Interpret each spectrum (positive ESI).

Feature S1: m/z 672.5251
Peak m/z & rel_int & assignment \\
85.071 & 37 &  \\
97.102 & 51 &  \\
101.097 & 42 &  \\
115.075 & 53 & C6H11O2+ \\
115.113 & 463 & C7H15O+ \\
116.116 & 48 &  \\
117.091 & 321 & C6H13O2+ \\
159.139 & 45 &  \\
173.154 & 999 &  \\
174.156 & 125 &  \\
231.195 & 277 & C13H27O3+ \\
232.198 & 42 &  \\
233.171 & 44 &  \\
289.233 & 37 &  \\
291.217 & 37 &  \\
353.941 & 37 &  \\
655.501 & 83 & C34H71O11+ (loss of NH3) \\
672.531 & 70 & C34H74NO11+ (precursor) \\
Result: Likely formula C34H70O11 ([M+NH4]+, ion C34H74NO11+). Class: Organooxygen compounds. (p = 0.90). Elutes at 405 s.
Chance of each structure for C34H70O11 [M+NH4]+: CCCCOC(C)COC(C)COC(C)COC(C)COC(C)COC(C)COC(C)COC(C)COC(C)COC(C)CO (0.15); CCCCOCC(C)OCC(C)OCC(C)OCC(C)OCC(C)OCC(C)OCC(C)OCC(C)OCC(C)OCC(C)O (in silico) (0.12); other (0.73)

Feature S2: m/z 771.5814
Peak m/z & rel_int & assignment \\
97.104 & 71 &  \\
101.097 & 56 &  \\
115.079 & 85 &  \\
115.113 & 522 & C7H15O+ \\
116.113 & 42 &  \\
117.091 & 310 & C6H13O2+ \\
173.154 & 999 &  \\
174.156 & 38 &  \\
175.136 & 60 &  \\
231.194 & 100 & C13H27O3+ \\
233.174 & 84 & C12H25O4+ \\
251.187 & 40 &  \\
283.268 & 35 &  \\
309.223 & 46 & C22H29O+ \\
331.014 & 36 &  \\
441.298 & 40 &  \\
511.343 & 38 &  \\
543.362 & 37 &  \\
Result: Likely formula C40H82O13 ([M+H]+, ion C40H83O13+). (p = 0.94). Elutes at 431 s.
Chance of each structure for C40H82O13 [M+H]+: CCCCOCC(C)OCC(C)OCC(C)OCC(C)OCC(C)OCC(C)OCC(C)OCC(C)OCC(C)OCC(C)OCC(C)OCC(C)O (0.34); CCCCOC(C)COC(C)COC(C)COC(C)COC(C)COC(C)COC(C)COC(C)COC(C)COC(C)COC(C)COC(C)CO (0.31); CCCCOCCCOCCCOCCCOCCCOCCCOCCCOCCCOCCCOCCCOCCCOCCCOCCCO (0.05); other (0.30)

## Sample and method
Source: Homo sapiens
Mass spectrometer: maXis
Study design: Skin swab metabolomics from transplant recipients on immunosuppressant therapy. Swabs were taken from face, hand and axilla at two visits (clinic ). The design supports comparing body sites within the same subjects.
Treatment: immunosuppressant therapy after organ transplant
Side: Right
Method: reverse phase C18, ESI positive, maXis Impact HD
Time: clinic visit
Clinical group: transplant recipients, chronic illness
Material: axilla skin swab
Extract: methanol 100%
Title: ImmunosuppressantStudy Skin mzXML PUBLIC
